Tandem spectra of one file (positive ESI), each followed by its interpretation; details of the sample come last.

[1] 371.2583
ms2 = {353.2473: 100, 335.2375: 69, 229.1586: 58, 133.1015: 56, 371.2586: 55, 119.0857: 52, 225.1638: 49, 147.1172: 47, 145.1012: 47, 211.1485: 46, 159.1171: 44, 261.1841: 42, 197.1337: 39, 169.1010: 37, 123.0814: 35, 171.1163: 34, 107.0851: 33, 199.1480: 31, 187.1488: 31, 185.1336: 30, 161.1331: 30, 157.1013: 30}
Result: The ion is C24H35O3+. Likely class: Steroids and steroid derivatives. May be an in-source fragment. Observed at 319 s.
Assigned peaks: m/z 371.2586 precursor | m/z 353.2473 C24H33O2+ (loss of H2O) | m/z 335.2375 C24H31O+ (loss of 2 H2O) | m/z 261.1841 C17H25O2+ | m/z 229.1586 C16H21O+ | m/z 225.1638 C17H21+ | m/z 211.1485 C16H19+ | m/z 199.1480 C15H19+ | m/z 187.1488 C14H19+ | m/z 185.1336 C14H17+ | m/z 171.1163 C13H15+ | m/z 169.1010 C13H13+ | m/z 161.1331 C12H17+ | m/z 159.1171 C12H15+ | m/z 157.1013 C12H13+ | m/z 147.1172 C11H15+ | m/z 145.1012 C11H13+ | m/z 133.1015 C10H13+ | m/z 123.0814 C8H11O+ | m/z 119.0857 C9H11+ | m/z 107.0851 C8H11+

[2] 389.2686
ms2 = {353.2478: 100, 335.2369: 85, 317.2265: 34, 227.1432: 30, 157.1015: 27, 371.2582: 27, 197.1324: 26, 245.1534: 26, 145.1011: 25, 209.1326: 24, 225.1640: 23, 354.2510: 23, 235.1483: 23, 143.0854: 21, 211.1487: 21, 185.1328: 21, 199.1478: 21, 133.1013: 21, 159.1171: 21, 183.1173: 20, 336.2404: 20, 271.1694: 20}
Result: The ion is C24H37O4+. Likely class: Steroids and steroid derivatives. Observed at 317 s.
Assigned peaks: m/z 371.2582 C24H35O3+ (loss of H2O) | m/z 353.2478 C24H33O2+ (loss of 2 H2O) | m/z 335.2369 C24H31O+ (loss of 3 H2O) | m/z 317.2265 C24H29+ (loss of H8O4) | m/z 271.1694 C18H23O2+ | m/z 245.1534 C16H21O2+ | m/z 227.1432 C16H19O+ | m/z 225.1640 C17H21+ | m/z 211.1487 C16H19+ | m/z 209.1326 C16H17+ | m/z 199.1478 C15H19+ | m/z 197.1324 C15H17+ | m/z 185.1328 C14H17+ | m/z 183.1173 C14H15+ | m/z 159.1171 C12H15+ | m/z 157.1015 C12H13+ | m/z 145.1011 C11H13+ | m/z 143.0854 C11H11+ | m/z 133.1013 C10H13+

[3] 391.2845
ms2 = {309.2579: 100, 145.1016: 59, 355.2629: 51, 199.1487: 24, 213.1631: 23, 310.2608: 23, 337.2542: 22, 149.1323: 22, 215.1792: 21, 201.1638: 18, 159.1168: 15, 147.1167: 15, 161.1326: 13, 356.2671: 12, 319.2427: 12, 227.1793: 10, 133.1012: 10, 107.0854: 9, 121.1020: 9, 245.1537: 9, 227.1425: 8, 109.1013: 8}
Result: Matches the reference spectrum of 12-Ketolithocholic acid. Formula C24H38O4, ion [M+H]+, structure CC(CCC(=O)O)C1CCC2C3CCC4CC(O)CCC4(C)C3CC(=O)C12C. Observed at 362 s.
Assigned peaks: m/z 355.2629 C24H35O2+ (loss of 2 H2O) | m/z 337.2542 C24H33O+ (loss of 3 H2O) | m/z 319.2427 C24H31+ (loss of H8O4) | m/z 309.2579 C23H33+ (loss of CH6O4) | m/z 245.1537 C16H21O2+ | m/z 227.1793 C17H23+ | m/z 215.1792 C16H23+ | m/z 213.1631 C16H21+ | m/z 201.1638 C15H21+ | m/z 199.1487 C15H19+ | m/z 161.1326 C12H17+ | m/z 159.1168 C12H15+ | m/z 149.1323 C11H17+ | m/z 147.1167 C11H15+ | m/z 145.1016 C11H13+ | m/z 133.1012 C10H13+ | m/z 121.1020 C9H13+ | m/z 109.1013 C8H13+ | m/z 107.0854 C8H11+

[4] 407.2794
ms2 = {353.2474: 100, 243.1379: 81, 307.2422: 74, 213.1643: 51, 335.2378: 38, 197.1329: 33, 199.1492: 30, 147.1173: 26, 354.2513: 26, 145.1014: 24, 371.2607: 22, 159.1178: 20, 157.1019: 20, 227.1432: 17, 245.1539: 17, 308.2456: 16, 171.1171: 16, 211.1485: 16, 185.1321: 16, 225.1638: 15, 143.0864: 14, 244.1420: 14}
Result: 3-alpha-7-beta-12-keto, C24H38O5, [M+H]+, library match (level 2). SMILES CC(CCC(=O)O)C1CCC2C3C(O)CC4CC(O)CCC4(C)C3CC(=O)C12C. Class: Lipids and lipid-like molecules / Steroids and steroid derivatives. Observed at 320 s.
Assigned peaks: m/z 353.2474 C24H33O2+ (loss of 3 H2O) | m/z 335.2378 C24H31O+ (loss of H8O4) | m/z 307.2422 C23H31+ | m/z 245.1539 C16H21O2+ | m/z 213.1643 C16H21+ | m/z 211.1485 C16H19+ | m/z 199.1492 C15H19+ | m/z 197.1329 C15H17+ | m/z 185.1321 C14H17+ | m/z 171.1171 C13H15+ | m/z 159.1178 C12H15+ | m/z 157.1019 C12H13+ | m/z 147.1173 C11H15+ | m/z 145.1014 C11H13+ | m/z 143.0864 C11H11+

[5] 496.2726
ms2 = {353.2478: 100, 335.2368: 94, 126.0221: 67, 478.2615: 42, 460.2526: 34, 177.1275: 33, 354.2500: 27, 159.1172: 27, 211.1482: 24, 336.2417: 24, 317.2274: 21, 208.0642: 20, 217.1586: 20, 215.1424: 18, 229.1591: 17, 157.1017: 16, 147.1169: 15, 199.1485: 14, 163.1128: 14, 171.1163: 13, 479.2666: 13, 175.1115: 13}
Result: Likely formula C26H41NO6S ([M+H]+, ion C26H42NO6S+). Observed at 283 s.
Assigned peaks: m/z 478.2615 C26H40NO5S+ (loss of H2O) | m/z 460.2526 C26H38NO4S+ (loss of 2 H2O) | m/z 353.2478 C24H33O2+ | m/z 335.2368 C24H31O+ | m/z 317.2274 C24H29+ | m/z 229.1591 C16H21O+ | m/z 217.1586 C15H21O+ | m/z 215.1424 C15H19O+ | m/z 211.1482 C16H19+ | m/z 208.0642 C7H14NO4S+ | m/z 199.1485 C15H19+ | m/z 177.1275 C12H17O+ | m/z 175.1115 C12H15O+ | m/z 171.1163 C13H15+ | m/z 163.1128 C11H15O+ | m/z 159.1172 C12H15+ | m/z 157.1017 C12H13+ | m/z 147.1169 C11H15+ | m/z 126.0221 C2H8NO3S+
Ranked candidates for C26H41NO6S [M+H]+: CC(CCC(=O)NCCS(=O)(=O)O)C1CCC2C3CCC4CC(=O)CCC4(C)C3=CC(O)C12C (in silico): 10% | CC(CCC(=O)NCCS(=O)(=O)O)C1CCC2C3C(=O)C=C4CC(O)CCC4(C)C3CCC12C (in silico): 4% | CC(CCC(=O)NCCS(=O)(=O)O)C1CCC2C3=C(C(=O)CC21C)C1(C)CCC(O)CC1CC3 (in silico): 4% | other: 82%

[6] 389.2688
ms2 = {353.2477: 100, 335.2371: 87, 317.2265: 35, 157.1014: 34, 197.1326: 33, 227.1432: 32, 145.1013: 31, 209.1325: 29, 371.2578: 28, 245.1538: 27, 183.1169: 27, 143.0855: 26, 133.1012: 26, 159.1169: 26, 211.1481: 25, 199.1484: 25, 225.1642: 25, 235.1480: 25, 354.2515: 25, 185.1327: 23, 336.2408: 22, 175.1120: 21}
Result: The ion is C24H37O4+. Likely class: Steroids and steroid derivatives. Observed at 318 s.
Assigned peaks: m/z 371.2578 C24H35O3+ (loss of H2O) | m/z 353.2477 C24H33O2+ (loss of 2 H2O) | m/z 335.2371 C24H31O+ (loss of 3 H2O) | m/z 317.2265 C24H29+ (loss of H8O4) | m/z 245.1538 C16H21O2+ | m/z 227.1432 C16H19O+ | m/z 225.1642 C17H21+ | m/z 211.1481 C16H19+ | m/z 209.1325 C16H17+ | m/z 199.1484 C15H19+ | m/z 197.1326 C15H17+ | m/z 185.1327 C14H17+ | m/z 183.1169 C14H15+ | m/z 175.1120 C12H15O+ | m/z 159.1169 C12H15+ | m/z 157.1014 C12H13+ | m/z 145.1013 C11H13+ | m/z 143.0855 C11H11+ | m/z 133.1012 C10H13+

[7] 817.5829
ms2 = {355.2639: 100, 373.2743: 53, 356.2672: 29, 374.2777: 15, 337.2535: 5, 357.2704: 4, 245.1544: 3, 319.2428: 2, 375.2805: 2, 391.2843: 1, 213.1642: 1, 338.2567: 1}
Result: The ion is C48H81O10+. Likely class: Steroids and steroid derivatives. Observed at 337 s.
Assigned peaks: m/z 373.2743 C24H37O3+ | m/z 355.2639 C24H35O2+ | m/z 337.2535 C24H33O+

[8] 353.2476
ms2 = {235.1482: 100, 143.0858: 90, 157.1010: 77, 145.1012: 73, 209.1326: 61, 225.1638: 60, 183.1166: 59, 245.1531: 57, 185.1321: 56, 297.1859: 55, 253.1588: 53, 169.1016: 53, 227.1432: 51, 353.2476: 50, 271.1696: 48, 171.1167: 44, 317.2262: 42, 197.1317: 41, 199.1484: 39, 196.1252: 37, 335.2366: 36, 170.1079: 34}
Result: The ion is C24H33O2+. May be an in-source fragment. Observed at 319 s.
Assigned peaks: m/z 353.2476 precursor | m/z 335.2366 C24H31O+ (loss of H2O) | m/z 317.2262 C24H29+ (loss of 2 H2O) | m/z 297.1859 C20H25O2+ (loss of C4H8) | m/z 271.1696 C18H23O2+ (loss of C6H10) | m/z 253.1588 C18H21O+ | m/z 245.1531 C16H21O2+ | m/z 235.1482 C18H19+ | m/z 227.1432 C16H19O+ | m/z 225.1638 C17H21+ | m/z 209.1326 C16H17+ | m/z 199.1484 C15H19+ | m/z 197.1317 C15H17+ | m/z 196.1252 C15H16+• | m/z 185.1321 C14H17+ | m/z 183.1166 C14H15+ | m/z 171.1167 C13H15+ | m/z 169.1016 C13H13+ | m/z 157.1010 C12H13+ | m/z 145.1012 C11H13+ | m/z 143.0858 C11H11+

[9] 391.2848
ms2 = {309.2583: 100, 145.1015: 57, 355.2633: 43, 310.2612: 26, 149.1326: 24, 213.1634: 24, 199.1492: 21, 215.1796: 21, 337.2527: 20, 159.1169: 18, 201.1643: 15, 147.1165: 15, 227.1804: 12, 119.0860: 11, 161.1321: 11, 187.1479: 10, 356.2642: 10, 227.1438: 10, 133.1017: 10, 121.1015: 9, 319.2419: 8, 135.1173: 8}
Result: [M+H]+ of 12-Ketolithocholic acid (C24H38O4); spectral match. CC(CCC(=O)O)C1CCC2C3CCC4CC(O)CCC4(C)C3CC(=O)C12C. (Lipids and lipid-like molecules > Steroids and steroid derivatives). Observed at 364 s.
Assigned peaks: m/z 355.2633 C24H35O2+ (loss of 2 H2O) | m/z 337.2527 C24H33O+ (loss of 3 H2O) | m/z 319.2419 C24H31+ (loss of H8O4) | m/z 309.2583 C23H33+ (loss of CH6O4) | m/z 227.1804 C17H23+ | m/z 215.1796 C16H23+ | m/z 213.1634 C16H21+ | m/z 201.1643 C15H21+ | m/z 199.1492 C15H19+ | m/z 187.1479 C14H19+ | m/z 161.1321 C12H17+ | m/z 159.1169 C12H15+ | m/z 149.1326 C11H17+ | m/z 147.1165 C11H15+ | m/z 145.1015 C11H13+ | m/z 135.1173 C10H15+ | m/z 133.1017 C10H13+ | m/z 121.1015 C9H13+ | m/z 119.0860 C9H11+

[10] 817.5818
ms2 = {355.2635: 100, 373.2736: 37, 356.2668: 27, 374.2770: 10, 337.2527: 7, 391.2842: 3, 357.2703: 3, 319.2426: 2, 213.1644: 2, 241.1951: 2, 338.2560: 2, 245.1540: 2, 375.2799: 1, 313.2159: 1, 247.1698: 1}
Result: The ion is C48H81O10+. Likely class: Steroids and steroid derivatives. Observed at 301 s.
Assigned peaks: m/z 373.2736 C24H37O3+ | m/z 355.2635 C24H35O2+ | m/z 337.2527 C24H33O+
Ranked candidates for C24H40O5 [2M+H]+: cholic acid, CC(CCC(=O)O)C1CCC2C3C(O)CC4CC(O)CCC4(C)C3CC(O)C12C: 30% | other: 70%

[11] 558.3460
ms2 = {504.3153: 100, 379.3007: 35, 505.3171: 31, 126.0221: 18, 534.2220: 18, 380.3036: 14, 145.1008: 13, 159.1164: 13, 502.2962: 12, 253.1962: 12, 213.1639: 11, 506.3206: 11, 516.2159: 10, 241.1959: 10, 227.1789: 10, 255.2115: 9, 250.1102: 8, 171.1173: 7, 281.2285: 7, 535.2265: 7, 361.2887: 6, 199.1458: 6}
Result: Likely formula C29H51NO7S ([M+H]+, ion C29H52NO7S+). Likely class: Steroids and steroid derivatives. Observed at 330 s.
Assigned peaks: m/z 504.3153 C29H46NO4S+ (loss of 3 H2O) | m/z 379.3007 C27H39O+ | m/z 361.2887 C27H37+ | m/z 281.2285 C18H33S+ | m/z 255.2115 C19H27+ | m/z 253.1962 C19H25+ | m/z 250.1102 C10H20NO4S+ | m/z 241.1959 C18H25+ | m/z 227.1789 C17H23+ | m/z 213.1639 C16H21+ | m/z 171.1173 C13H15+ | m/z 159.1164 C12H15+ | m/z 145.1008 C11H13+ | m/z 126.0221 C2H8NO3S+
Ranked candidates for C29H51NO7S [M+H]+: CC(CCCC(C)C1CCC2C3C(O)CC4CC(O)CCC4(C)C3CC(O)C12C)C(=O)NCCS(=O)(=O)O: 44% | other: 56%

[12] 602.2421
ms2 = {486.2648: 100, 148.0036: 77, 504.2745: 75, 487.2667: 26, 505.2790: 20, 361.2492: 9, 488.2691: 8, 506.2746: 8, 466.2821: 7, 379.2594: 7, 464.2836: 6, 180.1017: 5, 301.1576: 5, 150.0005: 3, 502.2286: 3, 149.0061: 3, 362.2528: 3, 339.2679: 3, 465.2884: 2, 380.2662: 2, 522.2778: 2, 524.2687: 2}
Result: Level 2: C26H45NO9S2 | [M+Na]+ | CC(CCC(=O)NCCS(=O)(=O)O)C1CCC2C3CCC4CC(OS(=O)(=O)O)CCC4(C)C3CC(O)C12C Ambiguous: CC(CCC(=O)NCCS(=O)(=O)O)C1CCC2C3C(O)CC4CC(OS(=O)(=O)O)CCC4(C)C3CCC12C fits too. Observed at 288 s.
Assigned peaks: m/z 504.2745 C26H43NNaO5S+ (loss of H2O4S)

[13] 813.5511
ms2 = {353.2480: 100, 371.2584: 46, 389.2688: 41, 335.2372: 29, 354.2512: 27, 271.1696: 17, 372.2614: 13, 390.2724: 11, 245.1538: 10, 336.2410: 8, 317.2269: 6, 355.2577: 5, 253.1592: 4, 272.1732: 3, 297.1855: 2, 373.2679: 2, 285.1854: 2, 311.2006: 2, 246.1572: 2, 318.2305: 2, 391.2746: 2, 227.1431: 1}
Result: The ion is C48H77O10+. Likely class: Steroids and steroid derivatives. Observed at 317 s.
Assigned peaks: m/z 389.2688 C24H37O4+ | m/z 371.2584 C24H35O3+ | m/z 353.2480 C24H33O2+ | m/z 335.2372 C24H31O+ | m/z 317.2269 C24H29+ | m/z 271.1696 C18H23O2+ | m/z 245.1538 C16H21O2+

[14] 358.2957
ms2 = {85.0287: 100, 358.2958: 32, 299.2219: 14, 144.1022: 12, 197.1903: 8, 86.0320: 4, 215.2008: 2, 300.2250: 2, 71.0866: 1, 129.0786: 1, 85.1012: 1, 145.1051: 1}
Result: CAR 13:0, C20H39NO4, [M+H]+; acylcarnitine by its class-specific fragments. The spectrum gives chain length, not branching or attachment site. Observed at 363 s.
Assigned peaks: m/z 358.2958 precursor | m/z 299.2219 C17H31O4+ (loss of C3H9N) | m/z 197.1903 C13H25O+ | m/z 144.1022 C7H14NO2+ | m/z 85.0287 C4H5O2+

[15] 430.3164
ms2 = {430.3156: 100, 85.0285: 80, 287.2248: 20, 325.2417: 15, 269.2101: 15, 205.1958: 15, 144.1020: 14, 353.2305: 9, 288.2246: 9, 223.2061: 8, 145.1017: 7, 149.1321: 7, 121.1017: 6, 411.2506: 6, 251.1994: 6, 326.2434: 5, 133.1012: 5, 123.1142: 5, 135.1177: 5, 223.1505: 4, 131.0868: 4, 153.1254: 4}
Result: Fragments are those of a acylcarnitine. Mass fits CAR 16:1;O2, C23H43NO6, as [M+H]+. Observed at 330 s.
Assigned peaks: m/z 430.3156 precursor | m/z 325.2417 C22H31NO+• | m/z 269.2101 C16H29O3+ | m/z 251.1994 C16H27O2+ | m/z 223.2061 C15H27O+ | m/z 205.1958 C15H25+ | m/z 149.1321 C11H17+ | m/z 145.1017 C11H13+ | m/z 144.1020 C7H14NO2+ | m/z 135.1177 C10H15+ | m/z 133.1012 C10H13+ | m/z 121.1017 C9H13+ | m/z 85.0285 C4H5O2+

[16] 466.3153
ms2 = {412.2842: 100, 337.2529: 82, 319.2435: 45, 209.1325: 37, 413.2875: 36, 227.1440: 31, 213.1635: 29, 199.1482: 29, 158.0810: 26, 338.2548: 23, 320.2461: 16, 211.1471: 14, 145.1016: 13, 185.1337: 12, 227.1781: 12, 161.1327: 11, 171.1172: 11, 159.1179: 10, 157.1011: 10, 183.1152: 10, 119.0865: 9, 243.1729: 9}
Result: Tentative: glycocholic acid (C26H43NO6, [M+H]+), CC(CCC(=O)NCC(=O)O)C1CCC2C3C(O)CC4CC(O)CCC4(C)C3CC(O)C12C, or a close isomer. The spectrum does not separate it from glycohyocholic acid (CC(CCC(=O)NCC(=O)O)C1CCC2C3C(O)C(O)C4CC(O)CCC4(C)C3CCC12C). Observed at 310 s.
Assigned peaks: m/z 412.2842 C26H38NO3+ (loss of 3 H2O) | m/z 337.2529 C24H33O+ | m/z 319.2435 C24H31+ | m/z 227.1440 C16H19O+ | m/z 213.1635 C16H21+ | m/z 209.1325 C16H17+ | m/z 199.1482 C15H19+ | m/z 171.1172 C13H15+ | m/z 161.1327 C12H17+ | m/z 159.1179 C12H15+ | m/z 158.0810 C7H12NO3+ | m/z 157.1011 C12H13+ | m/z 145.1016 C11H13+ | m/z 119.0865 C9H11+

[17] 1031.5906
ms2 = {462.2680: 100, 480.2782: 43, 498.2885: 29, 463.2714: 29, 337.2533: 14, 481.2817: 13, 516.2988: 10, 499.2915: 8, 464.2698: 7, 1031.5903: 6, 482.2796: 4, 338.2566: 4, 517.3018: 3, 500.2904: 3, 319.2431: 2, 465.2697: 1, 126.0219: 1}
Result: The ion is C52H91N2O14S2+. Likely class: Steroids and steroid derivatives. Observed at 294 s.
Ranked candidates for C26H45NO7S [2M+H]+: Taurocholic acid, CC(CCC(=O)NCCS(=O)(=O)O)C1CCC2C3C(O)CC4CC(O)CCC4(C)C3CC(O)C12C: 30% | CC1CC(O)CC2CC(O)C3C(CC(O)C4(C)C(C(C)CCC(=O)NCCS(=O)(=O)O)CCC34)C12: 3% | other: 67%

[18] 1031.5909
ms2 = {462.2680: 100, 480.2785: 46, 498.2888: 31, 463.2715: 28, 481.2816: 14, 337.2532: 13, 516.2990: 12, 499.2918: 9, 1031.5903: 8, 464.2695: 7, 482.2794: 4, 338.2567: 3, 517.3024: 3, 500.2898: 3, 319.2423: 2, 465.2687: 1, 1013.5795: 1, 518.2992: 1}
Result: The ion is C52H91N2O14S2+. Likely class: Steroids and steroid derivatives. Observed at 293 s.
Assigned peaks: m/z 1031.5903 precursor | m/z 464.2695 C22H42NO7S+

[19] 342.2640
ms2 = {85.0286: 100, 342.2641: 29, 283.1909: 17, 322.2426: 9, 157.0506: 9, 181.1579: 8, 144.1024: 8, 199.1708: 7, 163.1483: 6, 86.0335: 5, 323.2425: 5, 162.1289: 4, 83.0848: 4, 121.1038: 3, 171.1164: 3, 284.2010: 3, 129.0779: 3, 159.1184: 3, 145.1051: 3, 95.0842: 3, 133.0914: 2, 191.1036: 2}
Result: Lipid: CAR 12:1 (C19H35NO4, [M+H]+). Double-bond position and branching are not determined. Observed at 330 s.
Assigned peaks: m/z 342.2641 precursor | m/z 283.1909 C16H27O4+ (loss of C3H9N) | m/z 181.1579 C12H21O+ | m/z 163.1483 C12H19+ | m/z 157.0506 C7H9O4+ | m/z 144.1024 C7H14NO2+ | m/z 85.0286 C4H5O2+ | m/z 83.0848 C6H11+

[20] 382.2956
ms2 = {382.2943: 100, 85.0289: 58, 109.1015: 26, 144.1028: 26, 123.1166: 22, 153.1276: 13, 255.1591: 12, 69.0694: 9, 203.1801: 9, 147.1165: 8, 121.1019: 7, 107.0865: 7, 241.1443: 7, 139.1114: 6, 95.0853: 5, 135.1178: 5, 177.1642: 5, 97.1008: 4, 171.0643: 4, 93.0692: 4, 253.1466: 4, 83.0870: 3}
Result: CAR 15:2, C22H39NO4, [M+H]+; acylcarnitine by its class-specific fragments. Observed at 352 s.
Assigned peaks: m/z 382.2943 precursor | m/z 255.1591 C14H23O4+ | m/z 241.1443 C13H21O4+ | m/z 203.1801 C15H23+ | m/z 177.1642 C13H21+ | m/z 171.0643 C8H11O4+ | m/z 153.1276 C10H17O+ | m/z 147.1165 C11H15+ | m/z 144.1028 C7H14NO2+ | m/z 139.1114 C9H15O+ | m/z 135.1178 C10H15+ | m/z 123.1166 C9H15+ | m/z 121.1019 C9H13+ | m/z 109.1015 C8H13+ | m/z 107.0865 C8H11+ | m/z 97.1008 C7H13+ | m/z 95.0853 C7H11+ | m/z 93.0692 C7H9+ | m/z 85.0289 C4H5O2+ | m/z 69.0694 C5H9+

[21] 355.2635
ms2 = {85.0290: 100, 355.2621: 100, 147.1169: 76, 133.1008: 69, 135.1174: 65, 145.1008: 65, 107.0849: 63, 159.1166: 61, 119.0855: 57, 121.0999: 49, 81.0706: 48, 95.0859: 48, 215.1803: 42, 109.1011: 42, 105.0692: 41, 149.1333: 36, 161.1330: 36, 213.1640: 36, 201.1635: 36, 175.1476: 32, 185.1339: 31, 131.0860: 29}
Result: Ion formula probably C24H35O2+. May be an in-source fragment. Observed at 345 s.
Assigned peaks: m/z 355.2621 precursor | m/z 215.1803 C16H23+ | m/z 213.1640 C16H21+ | m/z 201.1635 C15H21+ | m/z 175.1476 C13H19+ | m/z 161.1330 C12H17+ | m/z 159.1166 C12H15+ | m/z 149.1333 C11H17+ | m/z 147.1169 C11H15+ | m/z 145.1008 C11H13+ | m/z 135.1174 C10H15+ | m/z 133.1008 C10H13+ | m/z 131.0860 C10H11+ | m/z 119.0855 C9H11+ | m/z 109.1011 C8H13+ | m/z 107.0849 C8H11+ | m/z 105.0692 C8H9+ | m/z 95.0859 C7H11+ | m/z 85.0290 C4H5O2+ | m/z 81.0706 C6H9+

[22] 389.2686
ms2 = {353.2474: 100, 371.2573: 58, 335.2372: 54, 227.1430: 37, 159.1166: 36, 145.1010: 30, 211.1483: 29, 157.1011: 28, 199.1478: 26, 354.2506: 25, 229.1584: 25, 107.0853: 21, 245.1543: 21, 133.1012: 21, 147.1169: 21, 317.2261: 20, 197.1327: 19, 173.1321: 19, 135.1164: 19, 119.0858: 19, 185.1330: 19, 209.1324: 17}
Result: The ion is C24H37O4+. Likely class: Steroids and steroid derivatives. Observed at 304 s.
Assigned peaks: m/z 371.2573 C24H35O3+ (loss of H2O) | m/z 353.2474 C24H33O2+ (loss of 2 H2O) | m/z 335.2372 C24H31O+ (loss of 3 H2O) | m/z 317.2261 C24H29+ (loss of H8O4) | m/z 245.1543 C16H21O2+ | m/z 229.1584 C16H21O+ | m/z 227.1430 C16H19O+ | m/z 211.1483 C16H19+ | m/z 209.1324 C16H17+ | m/z 199.1478 C15H19+ | m/z 197.1327 C15H17+ | m/z 185.1330 C14H17+ | m/z 173.1321 C13H17+ | m/z 159.1166 C12H15+ | m/z 157.1011 C12H13+ | m/z 147.1169 C11H15+ | m/z 145.1010 C11H13+ | m/z 135.1164 C10H15+ | m/z 133.1012 C10H13+ | m/z 119.0858 C9H11+ | m/z 107.0853 C8H11+
Ranked candidates: 3-Dehydrocholic acid, CC(CCC(=O)O)C1CCC2C3C(O)CC4CC(=O)CCC4(C)C3CC(O)C12C as [M+H-H2O]+: 27% | 3,12-Diketocholanic acid, CC(CCC(=O)O)C1CCC2C3CCC4CC(=O)CCC4(C)C3CC(=O)C12C as [M+H]+: 9% | 2b-Hydroxycholate, CC(CCC(=O)O)C1CCC2C3C(O)CC4CC(O)C(O)CC4(C)C3CC(O)C12C as [M+H-2H2O]+: 6% | CC(CCC(=O)O)C1CCC2C3CCC4CC(O)CC(=O)C4(C)C3CC(O)C12C as [M+H-H2O]+: 5% | other: 53%

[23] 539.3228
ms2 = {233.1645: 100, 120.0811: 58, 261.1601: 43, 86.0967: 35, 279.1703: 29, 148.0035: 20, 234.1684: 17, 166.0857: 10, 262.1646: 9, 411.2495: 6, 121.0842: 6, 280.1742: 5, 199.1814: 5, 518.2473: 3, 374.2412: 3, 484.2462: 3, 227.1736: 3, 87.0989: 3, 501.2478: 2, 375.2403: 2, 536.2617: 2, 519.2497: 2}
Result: Likely formula C30H42N4O5 ([M+H]+, ion C30H43N4O5+). Likely class: Polypeptides. Observed at 280 s.
Assigned peaks: m/z 279.1703 C15H23N2O3+ | m/z 261.1601 C15H21N2O2+ | m/z 233.1645 C14H21N2O+ | m/z 199.1814 C11H23N2O+ | m/z 166.0857 C9H12NO2+ | m/z 120.0811 C8H10N+ | m/z 86.0967 C5H12N+

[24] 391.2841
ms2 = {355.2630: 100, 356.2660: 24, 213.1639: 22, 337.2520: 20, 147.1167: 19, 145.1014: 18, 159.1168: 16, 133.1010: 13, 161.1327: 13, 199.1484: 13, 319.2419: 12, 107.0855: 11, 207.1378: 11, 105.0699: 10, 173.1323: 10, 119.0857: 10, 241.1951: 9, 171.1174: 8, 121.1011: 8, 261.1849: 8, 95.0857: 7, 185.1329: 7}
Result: The ion is C24H39O4+. Likely class: Steroids and steroid derivatives. Observed at 300 s.
Assigned peaks: m/z 355.2630 C24H35O2+ (loss of 2 H2O) | m/z 337.2520 C24H33O+ (loss of 3 H2O) | m/z 319.2419 C24H31+ (loss of H8O4) | m/z 261.1849 C17H25O2+ | m/z 241.1951 C18H25+ | m/z 213.1639 C16H21+ | m/z 207.1378 C13H19O2+ | m/z 199.1484 C15H19+ | m/z 185.1329 C14H17+ | m/z 173.1323 C13H17+ | m/z 171.1174 C13H15+ | m/z 161.1327 C12H17+ | m/z 159.1168 C12H15+ | m/z 147.1167 C11H15+ | m/z 145.1014 C11H13+ | m/z 133.1010 C10H13+ | m/z 121.1011 C9H13+ | m/z 119.0857 C9H11+ | m/z 107.0855 C8H11+ | m/z 105.0699 C8H9+ | m/z 95.0857 C7H11+

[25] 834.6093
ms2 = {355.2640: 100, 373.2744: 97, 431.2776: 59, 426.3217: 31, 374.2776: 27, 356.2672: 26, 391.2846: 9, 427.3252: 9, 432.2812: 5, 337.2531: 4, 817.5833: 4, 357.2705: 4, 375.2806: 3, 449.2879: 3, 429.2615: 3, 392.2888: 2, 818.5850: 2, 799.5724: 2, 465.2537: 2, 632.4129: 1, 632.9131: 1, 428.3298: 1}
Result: The ion is C48H84NO10+. Likely class: Steroids and steroid derivatives. Observed at 336 s.
Assigned peaks: m/z 431.2776 C26H39O5+ | m/z 426.3217 C24H44NO5+ | m/z 391.2846 C24H39O4+ | m/z 373.2744 C24H37O3+ | m/z 355.2640 C24H35O2+

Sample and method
Species: Acinonyx jubatus
Instrument: maXis
Sample metadata: treatment: original diet (Special Beef); material: feces; health: healthy; method: C18 positive ESI maXis
Dataset: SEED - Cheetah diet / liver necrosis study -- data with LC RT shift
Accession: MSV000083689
